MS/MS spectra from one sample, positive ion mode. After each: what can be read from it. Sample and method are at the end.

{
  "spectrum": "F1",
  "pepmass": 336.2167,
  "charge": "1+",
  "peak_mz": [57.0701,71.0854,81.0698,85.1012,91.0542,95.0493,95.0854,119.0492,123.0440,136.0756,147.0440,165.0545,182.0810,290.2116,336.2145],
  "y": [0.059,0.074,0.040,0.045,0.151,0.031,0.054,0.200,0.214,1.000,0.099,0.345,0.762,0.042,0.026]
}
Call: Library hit: C10:0 N-Acyl Tyrosine; C19H29NO4; [M+H]+; CCCCCCCCCC(=O)NC(Cc1ccc(O)cc1)C(=O)O. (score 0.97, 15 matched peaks). Eluted at 6.6 min.
Annotated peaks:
- 57.0701 C4H9+ (piece *CCCC)
- 71.0854 C5H11+ (piece *CCCCC)
- 81.0698 C6H9+
- 85.1012 C6H13+ (piece *CCCCCC)
- 91.0542 C7H7+ benzyl/tropylium
- 95.0493 C6H7O+ (piece *c1ccc(O)cc1)
- 95.0854 C7H11+
- 119.0492 C8H7O+
- 123.0440 C7H7O2+
- 136.0756 C8H10NO+ tyrosine immonium
- 147.0440 C9H7O2+ (loss of C10H23NO2)
- 165.0545 C9H9O3+ (piece *C(Cc1ccc(O)cc1)C(=O)O)
- 182.0810 C9H12NO3+ (piece *NC(Cc1ccc(O)cc1)C(=O)O)
- 290.2116 C18H28NO2+ (loss of CH2O2)
- 336.2145 precursor

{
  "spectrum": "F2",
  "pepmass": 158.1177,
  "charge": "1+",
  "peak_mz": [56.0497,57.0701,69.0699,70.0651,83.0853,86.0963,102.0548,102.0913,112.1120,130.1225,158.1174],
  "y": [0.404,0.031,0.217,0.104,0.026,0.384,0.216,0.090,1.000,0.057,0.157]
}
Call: Ion C8H16NO2+, likely [M+H]+ of C8H15NO2; structure open. Confidence 0.87. Eluted at 6.5 min.
Structure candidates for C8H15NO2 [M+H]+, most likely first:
- 13% 2-(ethenylamino)-4-methylpentanoic acid, C=CNC(CC(C)C)C(=O)O
- 4% 2-methyl-4-(2-methylpropyl)-1,3-oxazolidin-5-one, CC(C)CC1NC(C)OC1=O
- 83% not listed
Annotated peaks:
- 56.0497 C3H6N+ (loss of C5H10O2)
- 69.0699 C5H9+ (loss of C3H7NO2)
- 70.0651 C4H8N+ (loss of C4H8O2)
- 86.0963 C5H12N+ (loss of C3H4O2)
- 102.0548 C4H8NO2+ (loss of C4H8)
- 102.0913 C5H12NO+ (loss of C3H4O)
- 112.1120 C7H14N+ (loss of CH2O2)
- 130.1225 C7H16NO+ (loss of CO)
- 158.1174 precursor

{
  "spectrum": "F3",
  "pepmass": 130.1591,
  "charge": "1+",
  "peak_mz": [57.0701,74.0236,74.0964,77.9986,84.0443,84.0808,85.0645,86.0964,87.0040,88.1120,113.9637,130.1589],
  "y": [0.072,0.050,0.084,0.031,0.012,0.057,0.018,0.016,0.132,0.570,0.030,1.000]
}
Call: The ion is C8H20N+. Confidence 1.00. Eluted at 6.5 min.
Annotated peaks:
- 57.0701 C4H9+ (loss of C4H11N)
- 74.0964 C4H12N+ (loss of C4H8)
- 88.1120 C5H14N+ (loss of C3H6)
- 130.1589 precursor

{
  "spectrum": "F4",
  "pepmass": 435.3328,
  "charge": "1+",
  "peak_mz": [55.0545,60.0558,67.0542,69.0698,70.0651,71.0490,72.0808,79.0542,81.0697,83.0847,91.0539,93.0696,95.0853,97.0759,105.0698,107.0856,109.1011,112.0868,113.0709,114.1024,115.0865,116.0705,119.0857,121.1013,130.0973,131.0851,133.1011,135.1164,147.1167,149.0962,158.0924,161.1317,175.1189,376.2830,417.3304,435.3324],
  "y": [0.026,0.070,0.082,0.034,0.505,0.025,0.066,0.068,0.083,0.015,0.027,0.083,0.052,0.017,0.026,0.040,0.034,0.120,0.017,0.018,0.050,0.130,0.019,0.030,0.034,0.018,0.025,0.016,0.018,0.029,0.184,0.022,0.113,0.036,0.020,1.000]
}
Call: Ion C24H43N4O3+, likely [M+H]+ of C24H42N4O3; structure open. Class: Carboxylic acids and derivatives. Confidence 0.98. Eluted at 6.6 min.
Annotated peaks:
- 55.0545 C4H7+
- 67.0542 C5H7+
- 69.0698 C5H9+
- 70.0651 C4H8N+
- 71.0490 C4H7O+
- 72.0808 C4H10N+
- 79.0542 C6H7+
- 81.0697 C6H9+
- 91.0539 C7H7+
- 93.0696 C7H9+
- 95.0853 C7H11+
- 105.0698 C8H9+
- 107.0856 C8H11+
- 109.1011 C8H13+
- 112.0868 C5H10N3+
- 115.0865 C5H11N2O+
- 116.0705 C5H10NO2+
- 121.1013 C9H13+
- 130.0973 C5H12N3O+
- 133.1011 C10H13+
- 149.0962 C10H13O+
- 158.0924 C6H12N3O2+
- 161.1317 C12H17+
- 175.1189 C6H15N4O2+
- 435.3324 precursor

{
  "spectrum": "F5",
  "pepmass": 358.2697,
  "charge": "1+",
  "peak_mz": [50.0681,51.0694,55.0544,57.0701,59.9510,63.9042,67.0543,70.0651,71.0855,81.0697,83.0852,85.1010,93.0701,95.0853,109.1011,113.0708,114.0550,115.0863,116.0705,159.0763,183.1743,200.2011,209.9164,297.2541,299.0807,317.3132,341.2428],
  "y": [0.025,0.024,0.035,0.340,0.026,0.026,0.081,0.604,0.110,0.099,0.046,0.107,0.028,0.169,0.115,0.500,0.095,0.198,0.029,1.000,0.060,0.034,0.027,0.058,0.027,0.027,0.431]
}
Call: [M+H]+, C18H35N3O4, CCCCCCCCCCCC(=O)NC(CCCNC(N)=O)C(=O)O, Citrulline-C12:0 [level 2] The spectrum does not place double bonds or branches. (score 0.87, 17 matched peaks). Eluted at 6.6 min.
Annotated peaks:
- 55.0544 C4H7+
- 57.0701 C4H9+
- 67.0543 C5H7+
- 70.0651 C4H8N+
- 71.0855 C5H11+
- 81.0697 C6H9+
- 83.0852 C6H11+
- 85.1010 C6H13+
- 95.0853 C7H11+
- 109.1011 C8H13+
- 113.0708 C5H9N2O+
- 114.0550 C5H8NO2+
- 115.0863 C5H11N2O+
- 116.0705 C5H10NO2+
- 159.0763 C6H11N2O3+ (loss of C12H25NO)
- 183.1743 C12H23O+ (loss of C6H13N3O3)
- 200.2011 C12H26NO+ (loss of C6H10N2O3)

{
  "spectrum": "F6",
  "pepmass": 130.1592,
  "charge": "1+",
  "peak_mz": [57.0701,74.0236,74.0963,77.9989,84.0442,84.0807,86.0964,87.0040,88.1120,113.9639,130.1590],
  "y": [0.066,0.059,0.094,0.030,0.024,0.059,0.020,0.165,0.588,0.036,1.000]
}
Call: The ion is C8H20N+. Class: Organonitrogen compounds. Confidence 1.00. Eluted at 6.6 min.
Annotated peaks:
- 57.0701 C4H9+ (loss of C4H11N)
- 74.0963 C4H12N+ (loss of C4H8)
- 88.1120 C5H14N+ (loss of C3H6)
- 130.1590 precursor

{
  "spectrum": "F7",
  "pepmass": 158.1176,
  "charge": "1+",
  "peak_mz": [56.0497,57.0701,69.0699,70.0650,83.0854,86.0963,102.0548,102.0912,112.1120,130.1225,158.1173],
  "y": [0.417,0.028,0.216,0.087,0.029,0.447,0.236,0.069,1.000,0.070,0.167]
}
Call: Ion C8H16NO2+, likely [M+H]+ of C8H15NO2; structure open. Confidence 0.87. Eluted at 6.5 min.
Structure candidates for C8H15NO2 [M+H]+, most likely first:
- 13% 2-(ethenylamino)-4-methylpentanoic acid, C=CNC(CC(C)C)C(=O)O
- 4% 2-methyl-4-(2-methylpropyl)-1,3-oxazolidin-5-one, CC(C)CC1NC(C)OC1=O
- 83% not listed
Annotated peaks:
- 56.0497 C3H6N+ (loss of C5H10O2)
- 69.0699 C5H9+ (loss of C3H7NO2)
- 70.0650 C4H8N+ (loss of C4H8O2)
- 86.0963 C5H12N+ (loss of C3H4O2)
- 102.0548 C4H8NO2+ (loss of C4H8)
- 102.0912 C5H12NO+ (loss of C3H4O)
- 112.1120 C7H14N+ (loss of CH2O2)
- 130.1225 C7H16NO+ (loss of CO)
- 158.1173 precursor

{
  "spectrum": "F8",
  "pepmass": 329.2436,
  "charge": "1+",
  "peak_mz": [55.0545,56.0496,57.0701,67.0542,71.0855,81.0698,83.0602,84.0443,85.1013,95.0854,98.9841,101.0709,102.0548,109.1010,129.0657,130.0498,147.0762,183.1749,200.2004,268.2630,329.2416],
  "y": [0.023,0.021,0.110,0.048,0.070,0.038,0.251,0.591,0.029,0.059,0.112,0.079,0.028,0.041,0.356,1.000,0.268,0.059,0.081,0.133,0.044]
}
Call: C17H32N2O4, [M+H]+, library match (level 2). SMILES CCCCCCCCCCCC(=O)NC(CCC(N)=O)C(=O)O Chain isomers are possible. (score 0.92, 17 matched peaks). Eluted at 6.6 min.
Annotated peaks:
- 55.0545 C4H7+
- 56.0496 C3H6N+
- 57.0701 C4H9+
- 67.0542 C5H7+
- 71.0855 C5H11+
- 81.0698 C6H9+
- 83.0602 C4H7N2+
- 84.0443 C4H6NO+
- 85.1013 C6H13+
- 95.0854 C7H11+
- 101.0709 C4H9N2O+
- 102.0548 C4H8NO2+
- 109.1010 C8H13+
- 129.0657 C5H9N2O2+
- 130.0498 C5H8NO3+ (loss of C12H25NO)
- 147.0762 C5H11N2O3+ (loss of C12H22O)
- 200.2004 C12H26NO+ (loss of C5H7NO3)
- 329.2416 precursor

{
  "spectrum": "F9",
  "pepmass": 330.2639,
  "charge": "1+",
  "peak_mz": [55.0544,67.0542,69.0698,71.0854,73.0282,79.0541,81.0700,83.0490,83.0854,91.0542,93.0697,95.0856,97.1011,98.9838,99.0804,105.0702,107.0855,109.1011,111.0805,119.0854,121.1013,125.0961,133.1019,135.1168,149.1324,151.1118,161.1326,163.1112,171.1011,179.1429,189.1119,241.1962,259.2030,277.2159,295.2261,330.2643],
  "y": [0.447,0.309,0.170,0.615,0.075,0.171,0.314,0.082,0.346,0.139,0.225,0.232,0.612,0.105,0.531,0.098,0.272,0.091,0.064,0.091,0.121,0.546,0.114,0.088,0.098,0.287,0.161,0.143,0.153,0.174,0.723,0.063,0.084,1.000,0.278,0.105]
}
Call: The ion is C18H36NO4+. Confidence 1.00. Eluted at 6.5 min.
Annotated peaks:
- 55.0544 C4H7+
- 67.0542 C5H7+
- 69.0698 C5H9+
- 71.0854 C5H11+
- 73.0282 C3H5O2+
- 79.0541 C6H7+
- 81.0700 C6H9+
- 83.0490 C5H7O+
- 83.0854 C6H11+
- 91.0542 C7H7+
- 93.0697 C7H9+
- 95.0856 C7H11+
- 97.1011 C7H13+
- 99.0804 C6H11O+
- 105.0702 C8H9+
- 107.0855 C8H11+
- 109.1011 C8H13+
- 111.0805 C7H11O+
- 119.0854 C9H11+
- 121.1013 C9H13+
- 125.0961 C8H13O+
- 133.1019 C10H13+ (loss of C8H23NO4)
- 135.1168 C10H15+ (loss of C8H21NO4)
- 149.1324 C11H17+ (loss of C7H19NO4)
- 151.1118 C10H15O+ (loss of C8H21NO3)
- 161.1326 C12H17+ (loss of C6H19NO4)
- 163.1112 C11H15O+ (loss of C7H21NO3)
- 171.1011 C9H15O3+ (loss of C9H21NO)
- 179.1429 C12H19O+ (loss of C6H17NO3)
- 189.1119 C9H17O4+ (loss of C9H19N)
- 277.2159 C18H29O2+ (loss of 2 H2O + NH3)
- 295.2261 C18H31O3+ (loss of H2O + NH3)
- 330.2643 precursor

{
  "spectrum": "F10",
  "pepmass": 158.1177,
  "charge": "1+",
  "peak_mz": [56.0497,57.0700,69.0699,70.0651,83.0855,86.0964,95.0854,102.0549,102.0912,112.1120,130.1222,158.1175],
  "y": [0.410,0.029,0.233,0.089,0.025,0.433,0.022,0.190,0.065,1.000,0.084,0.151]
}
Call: Ion C8H16NO2+, likely [M+H]+ of C8H15NO2; structure open. Confidence 0.87. Eluted at 6.6 min.
Structure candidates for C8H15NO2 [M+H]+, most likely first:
- 13% 2-(ethenylamino)-4-methylpentanoic acid, C=CNC(CC(C)C)C(=O)O
- 4% 2-methyl-4-(2-methylpropyl)-1,3-oxazolidin-5-one, CC(C)CC1NC(C)OC1=O
- 83% not listed
Annotated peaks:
- 56.0497 C3H6N+ (loss of C5H10O2)
- 69.0699 C5H9+ (loss of C3H7NO2)
- 70.0651 C4H8N+ (loss of C4H8O2)
- 86.0964 C5H12N+ (loss of C3H4O2)
- 102.0549 C4H8NO2+ (loss of C4H8)
- 102.0912 C5H12NO+ (loss of C3H4O)
- 112.1120 C7H14N+ (loss of CH2O2)
- 130.1222 C7H16NO+ (loss of CO)
- 158.1175 precursor

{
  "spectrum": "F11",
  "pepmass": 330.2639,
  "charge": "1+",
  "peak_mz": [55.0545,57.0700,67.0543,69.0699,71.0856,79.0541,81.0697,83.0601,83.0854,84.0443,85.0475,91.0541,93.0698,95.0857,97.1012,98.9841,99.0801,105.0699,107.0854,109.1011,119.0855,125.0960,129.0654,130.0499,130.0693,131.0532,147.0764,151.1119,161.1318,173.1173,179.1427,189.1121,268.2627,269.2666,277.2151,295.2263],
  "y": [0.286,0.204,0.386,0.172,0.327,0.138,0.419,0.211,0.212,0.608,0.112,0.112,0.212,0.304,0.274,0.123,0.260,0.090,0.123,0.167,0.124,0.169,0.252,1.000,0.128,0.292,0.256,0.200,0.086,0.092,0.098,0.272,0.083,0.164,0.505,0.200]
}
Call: The ion is C18H36NO4+. Confidence 1.00. Eluted at 6.6 min.
Annotated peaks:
- 55.0545 C4H7+
- 57.0700 C4H9+
- 67.0543 C5H7+
- 69.0699 C5H9+
- 71.0856 C5H11+
- 79.0541 C6H7+
- 81.0697 C6H9+
- 83.0854 C6H11+
- 91.0541 C7H7+
- 93.0698 C7H9+
- 95.0857 C7H11+
- 97.1012 C7H13+
- 99.0801 C6H11O+
- 105.0699 C8H9+
- 107.0854 C8H11+
- 109.1011 C8H13+
- 119.0855 C9H11+
- 125.0960 C8H13O+
- 151.1119 C10H15O+ (loss of C8H21NO3)
- 161.1318 C12H17+ (loss of C6H19NO4)
- 173.1173 C9H17O3+ (loss of C9H19NO)
- 179.1427 C12H19O+ (loss of C6H17NO3)
- 189.1121 C9H17O4+ (loss of C9H19N)
- 268.2627 C17H34NO+ (loss of CH2O3)
- 277.2151 C18H29O2+ (loss of 2 H2O + NH3)
- 295.2263 C18H31O3+ (loss of H2O + NH3)

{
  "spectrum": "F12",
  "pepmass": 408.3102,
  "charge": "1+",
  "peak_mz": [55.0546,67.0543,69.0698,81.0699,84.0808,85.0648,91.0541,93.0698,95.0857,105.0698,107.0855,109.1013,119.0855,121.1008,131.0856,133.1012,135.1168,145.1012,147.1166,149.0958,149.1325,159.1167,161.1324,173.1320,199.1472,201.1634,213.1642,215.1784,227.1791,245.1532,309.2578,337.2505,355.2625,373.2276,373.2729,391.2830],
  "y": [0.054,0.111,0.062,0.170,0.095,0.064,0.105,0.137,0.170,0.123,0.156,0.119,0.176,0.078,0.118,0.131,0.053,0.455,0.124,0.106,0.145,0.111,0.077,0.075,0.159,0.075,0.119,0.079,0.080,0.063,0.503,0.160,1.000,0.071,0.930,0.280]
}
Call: The ion is C24H42NO4+. Confidence 1.00. Eluted at 6.6 min.
Annotated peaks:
- 55.0546 C4H7+
- 67.0543 C5H7+
- 69.0698 C5H9+
- 81.0699 C6H9+
- 85.0648 C5H9O+
- 91.0541 C7H7+
- 93.0698 C7H9+
- 95.0857 C7H11+
- 105.0698 C8H9+
- 107.0855 C8H11+
- 109.1013 C8H13+
- 119.0855 C9H11+
- 121.1008 C9H13+
- 131.0856 C10H11+
- 133.1012 C10H13+
- 135.1168 C10H15+
- 145.1012 C11H13+
- 147.1166 C11H15+
- 149.0958 C10H13O+
- 149.1325 C11H17+
- 159.1167 C12H15+
- 161.1324 C12H17+
- 173.1320 C13H17+
- 199.1472 C15H19+
- 201.1634 C15H21+
- 213.1642 C16H21+ (loss of C8H21NO4)
- 215.1784 C16H23+ (loss of C8H19NO4)
- 309.2578 C23H33+ (loss of CH9NO4)
- 355.2625 C24H35O2+ (loss of 2 H2O + NH3)
- 373.2729 C24H37O3+ (loss of H2O + NH3)
- 391.2830 C24H39O4+ (loss of NH3)

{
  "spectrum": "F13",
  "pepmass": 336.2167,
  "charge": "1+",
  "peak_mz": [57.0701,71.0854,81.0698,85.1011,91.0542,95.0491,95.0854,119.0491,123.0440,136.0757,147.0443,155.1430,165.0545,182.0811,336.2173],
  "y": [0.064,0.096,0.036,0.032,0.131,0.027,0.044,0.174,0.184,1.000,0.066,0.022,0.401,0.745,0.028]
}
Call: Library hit: C10:0 N-Acyl Tyrosine; C19H29NO4; [M+H]+; CCCCCCCCCC(=O)NC(Cc1ccc(O)cc1)C(=O)O. No standard was run, so an isomer is possible. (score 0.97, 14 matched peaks). Eluted at 6.5 min.
Annotated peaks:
- 57.0701 C4H9+ (piece *CCCC)
- 71.0854 C5H11+ (piece *CCCCC)
- 81.0698 C6H9+
- 85.1011 C6H13+ (piece *CCCCCC)
- 91.0542 C7H7+ benzyl/tropylium
- 95.0491 C6H7O+ (piece *c1ccc(O)cc1)
- 95.0854 C7H11+
- 119.0491 C8H7O+
- 123.0440 C7H7O2+
- 136.0757 C8H10NO+ tyrosine immonium
- 147.0443 C9H7O2+ (loss of C10H23NO2)
- 155.1430 C10H19O+ (piece *C(=O)CCCCCCCCC)
- 165.0545 C9H9O3+ (piece *C(Cc1ccc(O)cc1)C(=O)O)
- 182.0811 C9H12NO3+ (piece *NC(Cc1ccc(O)cc1)C(=O)O)
- 336.2173 precursor

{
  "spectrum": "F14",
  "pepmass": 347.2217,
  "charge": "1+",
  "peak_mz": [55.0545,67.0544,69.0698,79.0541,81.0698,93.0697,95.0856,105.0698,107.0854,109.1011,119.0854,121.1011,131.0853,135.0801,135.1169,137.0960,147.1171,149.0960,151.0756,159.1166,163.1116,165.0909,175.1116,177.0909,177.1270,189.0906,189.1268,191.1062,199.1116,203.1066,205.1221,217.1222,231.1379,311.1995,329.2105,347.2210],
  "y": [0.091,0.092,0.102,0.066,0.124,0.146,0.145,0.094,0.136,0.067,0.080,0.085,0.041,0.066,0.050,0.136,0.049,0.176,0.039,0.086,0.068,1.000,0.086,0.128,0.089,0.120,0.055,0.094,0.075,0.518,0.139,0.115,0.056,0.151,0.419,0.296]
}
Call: Ion C21H31O4+, likely [M+H]+ of C21H30O4; structure open. Confidence 0.94. Eluted at 6.6 min.
Structure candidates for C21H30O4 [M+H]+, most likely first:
- 13% Cc1c(C)c2c(c(C)c1O)C=CC(C)(CCCC(C)CCC(=O)O)O2 (in silico)
- 87% not listed
Annotated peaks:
- 55.0545 C4H7+
- 67.0544 C5H7+
- 69.0698 C5H9+
- 79.0541 C6H7+
- 81.0698 C6H9+
- 93.0697 C7H9+
- 95.0856 C7H11+
- 105.0698 C8H9+
- 107.0854 C8H11+
- 109.1011 C8H13+
- 119.0854 C9H11+
- 121.1011 C9H13+
- 131.0853 C10H11+
- 135.0801 C9H11O+
- 135.1169 C10H15+
- 137.0960 C9H13O+
- 147.1171 C11H15+
- 149.0960 C10H13O+ (loss of C11H18O3)
- 159.1166 C12H15+ (loss of C9H16O4)
- 163.1116 C11H15O+ (loss of C10H16O3)
- 165.0909 C10H13O2+ (loss of C11H18O2)
- 175.1116 C12H15O+ (loss of C9H16O3)
- 177.0909 C11H13O2+ (loss of C10H18O2)
- 177.1270 C12H17O+ (loss of C9H14O3)
- 189.0906 C12H13O2+ (loss of C9H18O2)
- 189.1268 C13H17O+ (loss of C8H14O3)
- 191.1062 C12H15O2+ (loss of C9H16O2)
- 199.1116 C14H15O+ (loss of C7H16O3)
- 203.1066 C13H15O2+ (loss of C8H16O2)
- 205.1221 C13H17O2+ (loss of C8H14O2)
- 217.1222 C14H17O2+ (loss of C7H14O2)
- 231.1379 C15H19O2+ (loss of C6H12O2)
- 311.1995 C21H27O2+ (loss of 2 H2O)
- 329.2105 C21H29O3+ (loss of H2O)
- 347.2210 precursor

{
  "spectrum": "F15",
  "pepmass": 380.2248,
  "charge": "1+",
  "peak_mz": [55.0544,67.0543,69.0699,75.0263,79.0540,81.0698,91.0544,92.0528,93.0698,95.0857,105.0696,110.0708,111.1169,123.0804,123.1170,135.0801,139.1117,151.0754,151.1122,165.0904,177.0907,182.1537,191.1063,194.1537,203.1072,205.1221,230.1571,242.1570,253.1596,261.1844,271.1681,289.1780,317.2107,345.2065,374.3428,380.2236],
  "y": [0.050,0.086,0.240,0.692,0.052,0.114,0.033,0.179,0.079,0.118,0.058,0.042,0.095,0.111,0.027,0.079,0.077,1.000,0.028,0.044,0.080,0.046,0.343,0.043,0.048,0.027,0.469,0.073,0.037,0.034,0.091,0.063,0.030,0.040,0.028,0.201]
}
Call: Ion C21H34NO3S+, likely [M+H]+ of C21H33NO3S; structure open. Confidence 0.97. Eluted at 6.5 min.
Structure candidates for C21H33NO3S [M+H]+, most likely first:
- 21% CSCCNC(=O)C(C)CCCC1(C)CCc2cc(O)c(C)c(C)c2O1 (in silico)
- 79% not listed
Annotated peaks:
- 55.0544 C4H7+
- 67.0543 C5H7+
- 69.0699 C5H9+
- 75.0263 C3H7S+
- 79.0540 C6H7+
- 81.0698 C6H9+
- 92.0528 C3H10NS+
- 93.0698 C7H9+
- 95.0857 C7H11+
- 105.0696 C8H9+
- 111.1169 C8H15+
- 123.0804 C8H11O+
- 135.0801 C9H11O+
- 139.1117 C9H15O+
- 151.0754 C9H11O2+
- 165.0904 C10H13O2+
- 177.0907 C11H13O2+
- 182.1537 C11H20NO+ (loss of C10H14O2S)
- 191.1063 C12H15O2+ (loss of C9H19NOS)
- 194.1537 C12H20NO+ (loss of C9H14O2S)
- 203.1072 C13H15O2+ (loss of C8H19NOS)
- 230.1571 C12H24NOS+ (loss of C9H10O2)
- 242.1570 C13H24NOS+ (loss of C8H10O2)
- 271.1681 C18H23O2+ (loss of C3H11NOS)
- 380.2236 precursor

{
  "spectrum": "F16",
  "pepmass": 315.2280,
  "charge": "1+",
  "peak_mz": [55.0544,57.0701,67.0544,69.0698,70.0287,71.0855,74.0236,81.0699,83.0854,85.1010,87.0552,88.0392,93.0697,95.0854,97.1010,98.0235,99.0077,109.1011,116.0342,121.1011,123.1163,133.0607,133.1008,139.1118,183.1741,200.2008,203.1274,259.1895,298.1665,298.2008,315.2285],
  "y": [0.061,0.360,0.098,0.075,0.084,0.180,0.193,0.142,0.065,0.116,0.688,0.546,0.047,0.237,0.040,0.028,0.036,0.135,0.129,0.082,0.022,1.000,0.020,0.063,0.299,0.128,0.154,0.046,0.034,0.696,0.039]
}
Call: Ion C16H31N2O4+, likely [M+H]+ of C16H30N2O4; structure open. Confidence 0.98. Eluted at 6.6 min.
Annotated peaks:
- 55.0544 C4H7+
- 57.0701 C4H9+
- 67.0544 C5H7+
- 69.0698 C5H9+
- 70.0287 C3H4NO+
- 71.0855 C5H11+
- 74.0236 C2H4NO2+
- 81.0699 C6H9+
- 83.0854 C6H11+
- 85.1010 C6H13+
- 87.0552 C3H7N2O+
- 88.0392 C3H6NO2+
- 93.0697 C7H9+
- 95.0854 C7H11+
- 97.1010 C7H13+
- 109.1011 C8H13+
- 116.0342 C4H6NO3+ (loss of C12H25NO)
- 121.1011 C9H13+ (loss of C7H18N2O4)
- 133.0607 C4H9N2O3+ (loss of C12H22O)
- 139.1118 C9H15O+ (loss of C7H16N2O3)
- 183.1741 C12H23O+ (loss of C4H8N2O3)
- 200.2008 C12H26NO+ (loss of C4H5NO3)
- 203.1274 C10H19O4+ (loss of C6H12N2)
- 259.1895 C14H27O4+ (loss of C2H4N2)
- 298.2008 C16H28NO4+ (loss of NH3)
- 315.2285 precursor

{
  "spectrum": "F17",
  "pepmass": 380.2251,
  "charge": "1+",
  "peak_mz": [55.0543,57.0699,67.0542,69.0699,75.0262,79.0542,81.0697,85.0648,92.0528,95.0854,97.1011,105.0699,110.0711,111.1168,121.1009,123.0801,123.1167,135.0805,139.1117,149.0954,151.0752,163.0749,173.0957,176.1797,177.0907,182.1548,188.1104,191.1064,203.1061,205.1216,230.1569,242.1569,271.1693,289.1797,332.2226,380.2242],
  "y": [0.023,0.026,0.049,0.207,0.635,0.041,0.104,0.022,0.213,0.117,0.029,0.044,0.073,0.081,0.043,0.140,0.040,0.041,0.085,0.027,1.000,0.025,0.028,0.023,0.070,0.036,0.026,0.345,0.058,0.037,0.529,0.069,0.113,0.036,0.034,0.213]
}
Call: Ion C21H34NO3S+, likely [M+H]+ of C21H33NO3S; structure open. Confidence 0.97. Eluted at 6.6 min.
Structure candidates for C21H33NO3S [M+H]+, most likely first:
- 21% CSCCNC(=O)C(C)CCCC1(C)CCc2cc(O)c(C)c(C)c2O1 (in silico)
- 79% not listed
Annotated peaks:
- 67.0542 C5H7+
- 69.0699 C5H9+
- 75.0262 C3H7S+
- 79.0542 C6H7+
- 81.0697 C6H9+
- 92.0528 C3H10NS+
- 95.0854 C7H11+
- 105.0699 C8H9+
- 111.1168 C8H15+
- 121.1009 C9H13+
- 123.0801 C8H11O+
- 135.0805 C9H11O+
- 139.1117 C9H15O+
- 151.0752 C9H11O2+
- 177.0907 C11H13O2+
- 191.1064 C12H15O2+ (loss of C9H19NOS)
- 203.1061 C13H15O2+ (loss of C8H19NOS)
- 230.1569 C12H24NOS+ (loss of C9H10O2)
- 242.1569 C13H24NOS+ (loss of C8H10O2)
- 271.1693 C18H23O2+ (loss of C3H11NOS)
- 380.2242 precursor

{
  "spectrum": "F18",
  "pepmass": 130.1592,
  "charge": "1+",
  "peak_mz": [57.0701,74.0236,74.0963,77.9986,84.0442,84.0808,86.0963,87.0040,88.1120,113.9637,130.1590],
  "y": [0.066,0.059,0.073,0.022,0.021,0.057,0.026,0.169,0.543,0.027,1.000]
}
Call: The ion is C8H20N+. Confidence 1.00. Eluted at 6.6 min.
Annotated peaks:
- 57.0701 C4H9+ (loss of C4H11N)
- 74.0963 C4H12N+ (loss of C4H8)
- 86.0963 C5H12N+ (loss of C3H8)
- 88.1120 C5H14N+ (loss of C3H6)
- 130.1590 precursor

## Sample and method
Sample origin: Mus musculus
Acquired on: Q Exactive
Study: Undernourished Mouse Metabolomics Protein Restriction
